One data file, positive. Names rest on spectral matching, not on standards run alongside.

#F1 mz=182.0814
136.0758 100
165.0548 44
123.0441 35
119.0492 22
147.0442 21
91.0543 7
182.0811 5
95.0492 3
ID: C9H11NO3, seen as [M+H]+. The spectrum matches Tyrosine, NC(Cc1ccc(O)cc1)C(=O)O (MSI level 2). Elutes at 0.9 min.
Peak formulas, by exact mass: m/z 91.0543 C7H7+ (loss of C2H5NO3); m/z 95.0492 C6H7O+ (loss of C3H5NO2); m/z 119.0492 C8H7O+ (loss of CH5NO2); m/z 123.0441 C7H7O2+ (loss of C2H5NO); m/z 136.0758 C8H10NO+ (loss of CH2O2); m/z 147.0442 C9H7O2+ (loss of H2O + NH3); m/z 165.0548 C9H9O3+ (loss of NH3); m/z 182.0811 C9H12NO3+ (precursor)

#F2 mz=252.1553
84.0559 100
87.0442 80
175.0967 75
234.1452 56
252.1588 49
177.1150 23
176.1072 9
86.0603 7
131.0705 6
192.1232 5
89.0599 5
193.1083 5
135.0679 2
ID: Ion C9H22N3O5+; neutral C9H21N3O5, RDBE 1; structure open. Elutes at 1.0 min.
Peak formulas, by exact mass: m/z 84.0559 C3H6N3+ (loss of C6H16O5); m/z 87.0442 C4H7O2+ (loss of C5H15N3O3); m/z 89.0599 C4H9O2+ (loss of C5H13N3O3); m/z 131.0705 C6H11O3+ (loss of C3H11N3O2); m/z 175.0967 C8H15O4+ (loss of CH7N3O); m/z 192.1232 C8H18NO4+ (loss of CH4N2O); m/z 234.1452 C9H20N3O4+ (loss of H2O)

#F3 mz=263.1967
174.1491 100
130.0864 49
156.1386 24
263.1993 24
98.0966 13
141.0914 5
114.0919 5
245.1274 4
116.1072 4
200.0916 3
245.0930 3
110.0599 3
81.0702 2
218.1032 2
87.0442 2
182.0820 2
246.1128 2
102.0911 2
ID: Likely formula C12H26N2O4 ([M+H]+, ion C12H27N2O4+). Elutes at 2.0 min.
Peak formulas, by exact mass: m/z 98.0966 C6H12N+ (loss of C6H15NO4); m/z 114.0919 C6H12NO+ (loss of C6H15NO3); m/z 130.0864 C6H12NO2+ (loss of C6H15NO2); m/z 141.0914 C8H13O2+ (loss of C4H14N2O2); m/z 156.1386 C9H18NO+ (loss of C3H9NO3); m/z 174.1491 C9H20NO2+ (loss of C3H7NO2); m/z 263.1993 C12H27N2O4+ (precursor)

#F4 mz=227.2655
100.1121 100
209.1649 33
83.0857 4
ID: Not annotated. Elutes at 3.0 min.

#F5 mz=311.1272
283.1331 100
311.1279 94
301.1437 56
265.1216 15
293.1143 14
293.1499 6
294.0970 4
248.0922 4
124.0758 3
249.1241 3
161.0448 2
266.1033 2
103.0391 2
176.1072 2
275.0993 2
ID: Composition C19H19O4+; not identified further. Elutes at 3.0 min.
Peak formulas, by exact mass: m/z 265.1216 C18H17O2+ (loss of CH2O2); m/z 283.1331 C18H19O3+ (loss of CO); m/z 311.1279 C19H19O4+ (precursor)

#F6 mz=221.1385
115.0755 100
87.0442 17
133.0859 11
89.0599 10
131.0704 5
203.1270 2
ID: Likely formula C10H20O5 ([M+H]+, ion C10H21O5+). Elutes at 3.3 min.
Possible structures for C10H20O5 [M+H]+ (probability): 46% 4-[2-[2-(2-hydroxyethoxy)ethoxy]ethoxy]butan-2-one, CC(=O)CCOCCOCCOCCO; 9% 2-[2-[2-(2-ethenoxyethoxy)ethoxy]ethoxy]ethanol, C=COCCOCCOCCOCCO; 45% not listed
Peak formulas, by exact mass: m/z 87.0442 C4H7O2+ (loss of C6H14O3); m/z 89.0599 C4H9O2+ (loss of C6H12O3); m/z 115.0755 C6H11O2+ (loss of C4H10O3); m/z 131.0704 C6H11O3+ (loss of C4H10O2); m/z 133.0859 C6H13O3+ (loss of C4H8O2)

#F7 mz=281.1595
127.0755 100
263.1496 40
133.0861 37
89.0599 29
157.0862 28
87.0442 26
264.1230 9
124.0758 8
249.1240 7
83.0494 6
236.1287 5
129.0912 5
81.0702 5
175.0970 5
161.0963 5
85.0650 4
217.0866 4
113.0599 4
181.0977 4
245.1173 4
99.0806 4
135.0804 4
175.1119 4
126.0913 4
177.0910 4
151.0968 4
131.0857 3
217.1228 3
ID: Likely formula C12H24O7 ([M+H]+, ion C12H25O7+). Elutes at 3.8 min.
Peak formulas, by exact mass: m/z 81.0702 C6H9+; m/z 83.0494 C5H7O+ (loss of C7H18O6); m/z 85.0650 C5H9O+ (loss of C7H16O6); m/z 87.0442 C4H7O2+ (loss of C8H18O5); m/z 89.0599 C4H9O2+ (loss of C8H16O5); m/z 99.0806 C6H11O+ (loss of C6H14O6); m/z 113.0599 C6H9O2+ (loss of C6H16O5); m/z 127.0755 C7H11O2+ (loss of C5H14O5); m/z 129.0912 C7H13O2+ (loss of C5H12O5); m/z 133.0861 C6H13O3+ (loss of C6H12O4); m/z 161.0963 C11H13O+ (loss of CH12O6); m/z 175.0970 C8H15O4+ (loss of C4H10O3); m/z 263.1496 C12H23O6+ (loss of H2O)

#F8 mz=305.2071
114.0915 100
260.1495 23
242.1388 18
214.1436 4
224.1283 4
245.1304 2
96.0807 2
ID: Composition C14H29N2O5+; not identified further. Elutes at 3.8 min.
Possible structures for C14H25NO5 [M+NH4]+ (probability): 12% O=C(O)CCCCCCC(=O)NCCCCCC(=O)O (in silico); 88% not listed
Peak formulas, by exact mass: m/z 114.0915 C6H12NO+ (loss of C8H17NO4); m/z 242.1388 C12H20NO4+ (loss of C2H9NO); m/z 260.1495 C12H22NO5+ (loss of C2H7N)

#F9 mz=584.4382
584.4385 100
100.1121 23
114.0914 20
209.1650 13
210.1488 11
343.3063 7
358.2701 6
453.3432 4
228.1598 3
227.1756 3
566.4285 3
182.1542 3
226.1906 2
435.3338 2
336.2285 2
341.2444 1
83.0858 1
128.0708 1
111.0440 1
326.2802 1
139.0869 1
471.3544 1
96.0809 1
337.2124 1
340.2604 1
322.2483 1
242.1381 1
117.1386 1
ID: Likely formula C30H57N5O6 ([M+H]+, ion C30H58N5O6+). Elutes at 4.3 min.
Peak formulas, by exact mass: m/z 83.0858 C6H11+; m/z 96.0809 C6H10N+; m/z 100.1121 C6H14N+; m/z 111.0440 C6H7O2+; m/z 114.0914 C6H12NO+; m/z 128.0708 C6H10NO2+; m/z 139.0869 C7H11N2O+; m/z 182.1542 C11H20NO+; m/z 209.1650 C12H21N2O+; m/z 210.1488 C12H20NO2+; m/z 227.1756 C12H23N2O2+; m/z 228.1598 C12H22NO3+; m/z 322.2483 C18H32N3O2+; m/z 326.2802 C18H36N3O2+; m/z 336.2285 C18H30N3O3+; m/z 337.2124 C18H29N2O4+; m/z 340.2604 C18H34N3O3+; m/z 341.2444 C18H33N2O4+; m/z 343.3063 C18H39N4O2+; m/z 358.2701 C18H36N3O4+; m/z 435.3338 C24H43N4O3+ (loss of C6H15NO3); m/z 453.3432 C24H45N4O4+ (loss of C6H13NO2); m/z 471.3544 C24H47N4O5+ (loss of C6H11NO); m/z 566.4285 C30H56N5O5+ (loss of H2O); m/z 584.4385 C30H58N5O6+ (precursor)

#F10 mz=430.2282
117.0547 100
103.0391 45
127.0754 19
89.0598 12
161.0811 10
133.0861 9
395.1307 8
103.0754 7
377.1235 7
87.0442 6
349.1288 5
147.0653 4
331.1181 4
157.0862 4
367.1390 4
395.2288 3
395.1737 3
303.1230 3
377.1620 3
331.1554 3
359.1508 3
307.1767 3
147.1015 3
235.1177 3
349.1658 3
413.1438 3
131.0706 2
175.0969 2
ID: Likely formula C17H32O11 ([M+NH4]+, ion C17H36NO11+). Likely class: Carboxylic acids and derivatives. Elutes at 4.5 min.
Possible structures for C17H32O11 [M+NH4]+ (probability): 44% COC(=O)COCCOCCOCCOCCOCCOCCOCC(=O)O; 56% not listed
Peak formulas, by exact mass: m/z 87.0442 C4H7O2+; m/z 89.0598 C4H9O2+; m/z 103.0391 C4H7O3+; m/z 103.0754 C5H11O2+; m/z 117.0547 C5H9O3+; m/z 127.0754 C7H11O2+; m/z 133.0861 C6H13O3+; m/z 147.0653 C6H11O4+; m/z 161.0811 C7H13O4+

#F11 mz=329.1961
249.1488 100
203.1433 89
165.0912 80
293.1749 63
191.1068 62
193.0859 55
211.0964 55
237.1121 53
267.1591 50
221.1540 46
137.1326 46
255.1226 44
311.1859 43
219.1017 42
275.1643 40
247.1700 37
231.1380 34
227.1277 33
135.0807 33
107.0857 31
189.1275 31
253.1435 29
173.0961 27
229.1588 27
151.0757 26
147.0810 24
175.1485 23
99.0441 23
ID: Likely formula C17H28O6 ([M+H]+, ion C17H29O6+). Elutes at 5.3 min.
Peak formulas, by exact mass: m/z 99.0441 C5H7O2+; m/z 107.0857 C8H11+; m/z 135.0807 C9H11O+ (loss of C8H18O5); m/z 137.1326 C10H17+ (loss of C7H12O6); m/z 147.0810 C10H11O+ (loss of C7H18O5); m/z 151.0757 C9H11O2+ (loss of C8H18O4); m/z 165.0912 C10H13O2+ (loss of C7H16O4); m/z 173.0961 C12H13O+ (loss of C5H16O5); m/z 175.1485 C13H19+ (loss of C4H10O6); m/z 203.1433 C14H19O+ (loss of C3H10O5); m/z 211.0964 C11H15O4+ (loss of C6H14O2); m/z 221.1540 C14H21O2+ (loss of C3H8O4); m/z 227.1277 C12H19O4+ (loss of C5H10O2); m/z 229.1588 C16H21O+ (loss of CH8O5); m/z 231.1380 C15H19O2+ (loss of C2H10O4); m/z 247.1700 C16H23O2+ (loss of CH6O4); m/z 249.1488 C15H21O3+ (loss of C2H8O3); m/z 253.1435 C14H21O4+ (loss of C3H8O2); m/z 255.1226 C13H19O5+ (loss of C4H10O); m/z 267.1591 C15H23O4+ (loss of C2H6O2); m/z 275.1643 C17H23O3+ (loss of 3 H2O); m/z 293.1749 C17H25O4+ (loss of 2 H2O); m/z 311.1859 C17H27O5+ (loss of H2O)

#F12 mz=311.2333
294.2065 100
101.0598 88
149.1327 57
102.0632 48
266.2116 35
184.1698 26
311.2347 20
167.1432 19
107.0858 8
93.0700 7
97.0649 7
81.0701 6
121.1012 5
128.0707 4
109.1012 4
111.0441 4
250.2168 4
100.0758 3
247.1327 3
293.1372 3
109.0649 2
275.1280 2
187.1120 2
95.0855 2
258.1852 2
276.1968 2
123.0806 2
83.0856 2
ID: Tentative composition C17H31N2O3+. Elutes at 6.3 min.
Peak formulas, by exact mass: m/z 81.0701 C6H9+; m/z 93.0700 C7H9+; m/z 97.0649 C6H9O+; m/z 101.0598 C5H9O2+; m/z 107.0858 C8H11+; m/z 109.1012 C8H13+; m/z 121.1012 C9H13+ (loss of C8H18N2O3); m/z 128.0707 C6H10NO2+ (loss of C11H21NO); m/z 149.1327 C11H17+ (loss of C6H14N2O3); m/z 167.1432 C11H19O+ (loss of C6H12N2O2); m/z 184.1698 C11H22NO+ (loss of C6H9NO2); m/z 266.2116 C16H28NO2+ (loss of CH3NO); m/z 294.2065 C17H28NO3+ (loss of NH3); m/z 311.2347 C17H31N2O3+ (precursor)

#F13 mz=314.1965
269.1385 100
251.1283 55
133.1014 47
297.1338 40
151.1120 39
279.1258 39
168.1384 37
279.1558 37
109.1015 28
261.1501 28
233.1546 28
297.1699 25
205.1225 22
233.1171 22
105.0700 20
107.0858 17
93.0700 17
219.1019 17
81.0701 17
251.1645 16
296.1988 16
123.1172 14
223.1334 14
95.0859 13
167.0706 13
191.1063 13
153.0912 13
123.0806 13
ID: Composition C16H28NO5+; not identified further. Elutes at 6.4 min.
Peak formulas, by exact mass: m/z 81.0701 C6H9+; m/z 93.0700 C7H9+; m/z 95.0859 C7H11+; m/z 105.0700 C8H9+; m/z 107.0858 C8H11+; m/z 109.1015 C8H13+; m/z 123.0806 C8H11O+ (loss of C8H17NO4); m/z 123.1172 C9H15+ (loss of C7H13NO5); m/z 133.1014 C10H13+ (loss of C6H15NO5); m/z 151.1120 C10H15O+ (loss of C6H13NO4); m/z 153.0912 C9H13O2+ (loss of C7H15NO3); m/z 167.0706 C9H11O3+ (loss of C7H17NO2); m/z 168.1384 C10H18NO+ (loss of C6H10O4); m/z 205.1225 C13H17O2+ (loss of C3H11NO3); m/z 219.1019 C13H15O3+ (loss of C3H13NO2); m/z 223.1334 C13H19O3+ (loss of C3H9NO2); m/z 233.1171 C14H17O3+ (loss of C2H11NO2); m/z 233.1546 C15H21O2+ (loss of CH7NO3); m/z 251.1283 C14H19O4+ (loss of C2H9NO); m/z 251.1645 C15H23O3+ (loss of CH5NO2); m/z 269.1385 C14H21O5+ (loss of C2H7N); m/z 297.1699 C16H25O5+ (loss of NH3)

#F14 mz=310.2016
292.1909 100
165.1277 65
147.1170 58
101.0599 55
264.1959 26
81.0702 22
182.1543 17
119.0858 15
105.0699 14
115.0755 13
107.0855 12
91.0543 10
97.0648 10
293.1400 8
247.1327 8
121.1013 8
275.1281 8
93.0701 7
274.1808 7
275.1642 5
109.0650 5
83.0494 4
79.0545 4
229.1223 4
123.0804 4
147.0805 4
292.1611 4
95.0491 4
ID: Composition C17H28NO4+; not identified further. Elutes at 6.5 min.
Peak formulas, by exact mass: m/z 79.0545 C6H7+; m/z 81.0702 C6H9+; m/z 83.0494 C5H7O+; m/z 91.0543 C7H7+; m/z 93.0701 C7H9+; m/z 97.0648 C6H9O+; m/z 101.0599 C5H9O2+; m/z 105.0699 C8H9+; m/z 107.0855 C8H11+; m/z 109.0650 C7H9O+; m/z 115.0755 C6H11O2+ (loss of C11H17NO2); m/z 119.0858 C9H11+ (loss of C8H17NO4); m/z 121.1013 C9H13+ (loss of C8H15NO4); m/z 147.1170 C11H15+ (loss of C6H13NO4); m/z 165.1277 C11H17O+ (loss of C6H11NO3); m/z 182.1543 C11H20NO+ (loss of C6H8O3); m/z 229.1223 C15H17O2+ (loss of C2H11NO2); m/z 247.1327 C15H19O3+ (loss of C2H9NO); m/z 264.1959 C16H26NO2+ (loss of CH2O2); m/z 274.1808 C17H24NO2+ (loss of 2 H2O); m/z 275.1642 C17H23O3+ (loss of H2O + NH3); m/z 292.1909 C17H26NO3+ (loss of H2O)

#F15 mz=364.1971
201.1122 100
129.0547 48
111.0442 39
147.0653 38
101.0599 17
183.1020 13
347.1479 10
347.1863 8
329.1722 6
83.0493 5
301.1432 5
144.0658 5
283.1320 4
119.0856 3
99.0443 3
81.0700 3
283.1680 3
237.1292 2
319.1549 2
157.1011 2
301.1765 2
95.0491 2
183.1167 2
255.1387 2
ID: Likely formula C16H26O8 ([M+NH4]+, ion C16H30NO8+). Likely class: Carboxylic acids and derivatives. Elutes at 6.7 min.
Possible structures for C16H26O8 [M+NH4]+ (probability): 37% 6-[4-(5-carboxypentanoyloxy)butoxy]-6-oxohexanoic acid, O=C(O)CCCCC(=O)OCCCCOC(=O)CCCCC(=O)O; 10% 6-[3-(5-carboxypentanoyloxy)butoxy]-6-oxohexanoic acid, CC(CCOC(=O)CCCCC(=O)O)OC(=O)CCCCC(=O)O; 53% not listed
Peak formulas, by exact mass: m/z 83.0493 C5H7O+; m/z 101.0599 C5H9O2+; m/z 111.0442 C6H7O2+; m/z 129.0547 C6H9O3+; m/z 147.0653 C6H11O4+; m/z 183.1020 C10H15O3+ (loss of C6H15NO5); m/z 201.1122 C10H17O4+ (loss of C6H13NO4)

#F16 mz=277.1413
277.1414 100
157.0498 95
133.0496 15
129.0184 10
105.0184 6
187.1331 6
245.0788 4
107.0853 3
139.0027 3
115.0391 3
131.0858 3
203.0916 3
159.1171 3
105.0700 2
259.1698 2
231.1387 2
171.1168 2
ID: Composition C14H22NaO4+; not identified further. Another ion of the same compound would help confirm this. Elutes at 7.1 min.
Peak formulas, by exact mass: m/z 105.0184 C3H5O4+ (loss of C11H17Na); m/z 129.0184 C5H5O4+ (loss of C9H17Na); m/z 133.0496 C5H9O4+ (loss of C9H13Na); m/z 157.0498 C7H9O4+ (loss of C7H13Na); m/z 187.1331 C10H19O3+ (loss of C4H3NaO); m/z 277.1414 C14H22NaO4+ (precursor)

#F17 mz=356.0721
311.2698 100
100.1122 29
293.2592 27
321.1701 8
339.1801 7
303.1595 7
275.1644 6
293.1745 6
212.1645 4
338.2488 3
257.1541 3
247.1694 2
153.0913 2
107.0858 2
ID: Not annotated. Elutes at 7.2 min.

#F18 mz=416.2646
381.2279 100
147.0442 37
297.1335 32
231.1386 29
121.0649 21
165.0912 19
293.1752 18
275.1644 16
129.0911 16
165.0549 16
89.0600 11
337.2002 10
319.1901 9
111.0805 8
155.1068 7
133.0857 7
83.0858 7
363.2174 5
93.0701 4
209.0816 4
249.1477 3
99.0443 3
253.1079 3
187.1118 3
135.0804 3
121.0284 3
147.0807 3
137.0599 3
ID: Likely formula C21H34O7 ([M+NH4]+, ion C21H38NO7+). Elutes at 7.7 min.
Peak formulas, by exact mass: m/z 83.0858 C6H11+; m/z 89.0600 C4H9O2+; m/z 93.0701 C7H9+; m/z 111.0805 C7H11O+; m/z 121.0649 C8H9O+; m/z 129.0911 C7H13O2+; m/z 133.0857 C6H13O3+; m/z 147.0442 C9H7O2+; m/z 155.1068 C9H15O2+; m/z 165.0549 C9H9O3+; m/z 165.0912 C10H13O2+; m/z 319.1901 C19H27O4+ (loss of C2H11NO3); m/z 337.2002 C19H29O5+ (loss of C2H9NO2); m/z 363.2174 C21H31O5+ (loss of 2 H2O + NH3); m/z 381.2279 C21H33O6+ (loss of H2O + NH3)

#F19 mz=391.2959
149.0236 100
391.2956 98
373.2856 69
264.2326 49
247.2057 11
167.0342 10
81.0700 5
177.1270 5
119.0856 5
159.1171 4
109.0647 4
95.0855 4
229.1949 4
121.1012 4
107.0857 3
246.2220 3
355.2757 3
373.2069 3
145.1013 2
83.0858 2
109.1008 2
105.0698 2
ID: Composition C23H39N2O3+; not identified further. Elutes at 7.8 min.
Peak formulas, by exact mass: m/z 81.0700 C6H9+; m/z 109.0647 C7H9O+; m/z 119.0856 C9H11+; m/z 149.0236 C8H5O3+; m/z 159.1171 C12H15+; m/z 177.1270 C12H17O+; m/z 247.2057 C17H27O+ (loss of C6H12N2O2); m/z 264.2326 C17H30NO+ (loss of C6H9NO2); m/z 373.2856 C23H37N2O2+ (loss of H2O); m/z 391.2956 C23H39N2O3+ (precursor)

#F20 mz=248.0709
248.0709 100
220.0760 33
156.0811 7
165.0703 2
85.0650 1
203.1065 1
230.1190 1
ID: Composition C16H10NO2+; not identified further. Elutes at 7.8 min.
Peak formulas, by exact mass: m/z 165.0703 C13H9+ (loss of C3HNO2); m/z 220.0760 C15H10NO+ (loss of CO); m/z 248.0709 C16H10NO2+ (precursor)

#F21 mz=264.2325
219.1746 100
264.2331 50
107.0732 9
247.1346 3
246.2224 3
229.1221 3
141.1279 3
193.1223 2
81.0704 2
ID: Composition C17H30NO+; not identified further. Elutes at 7.8 min.
Peak formulas, by exact mass: m/z 219.1746 C15H23O+ (loss of C2H7N); m/z 264.2331 C17H30NO+ (precursor)

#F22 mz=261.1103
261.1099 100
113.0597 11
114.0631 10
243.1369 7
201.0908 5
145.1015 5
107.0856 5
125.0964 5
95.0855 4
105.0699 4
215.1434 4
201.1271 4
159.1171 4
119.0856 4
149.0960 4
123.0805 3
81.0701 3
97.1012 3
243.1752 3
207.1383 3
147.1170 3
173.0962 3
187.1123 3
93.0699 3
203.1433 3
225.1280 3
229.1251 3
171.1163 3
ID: Likely formula C13H18O4 ([M+Na]+, ion C13H18NaO4+). Another ion of the same compound would help confirm this. Elutes at 8.1 min.
Peak formulas, by exact mass: m/z 81.0701 C6H9+ (loss of C7H9NaO4); m/z 93.0699 C7H9+ (loss of C6H9NaO4); m/z 95.0855 C7H11+ (loss of C6H7NaO4); m/z 97.1012 C7H13+ (loss of C6H5NaO4); m/z 105.0699 C8H9+ (loss of C5H9NaO4); m/z 107.0856 C8H11+ (loss of C5H7NaO4); m/z 113.0597 C6H9O2+ (loss of C7H9NaO2); m/z 119.0856 C9H11+ (loss of C4H7NaO4); m/z 123.0805 C8H11O+ (loss of C5H7NaO3); m/z 125.0964 C8H13O+ (loss of C5H5NaO3); m/z 145.1015 C11H13+ (loss of C2H5NaO4); m/z 147.1170 C11H15+ (loss of C2H3NaO4); m/z 149.0960 C10H13O+ (loss of C3H5NaO3); m/z 159.1171 C12H15+ (loss of CH3NaO4); m/z 173.0962 C12H13O+ (loss of CH5NaO3); m/z 187.1123 C13H15O+ (loss of H3NaO3); m/z 201.0908 C13H13O2+ (loss of H5NaO2); m/z 261.1099 C13H18NaO4+ (precursor)

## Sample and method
Source given for the study: environmental samples
MS platform: Q Exactive
Study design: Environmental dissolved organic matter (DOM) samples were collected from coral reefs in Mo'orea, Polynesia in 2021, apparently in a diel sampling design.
Setting: coral reef
Material: reef water dissolved organic matter
Project: Moorea2021 Diel PearlJam Recharge
Tags: Coral reefs, DOM
MassIVE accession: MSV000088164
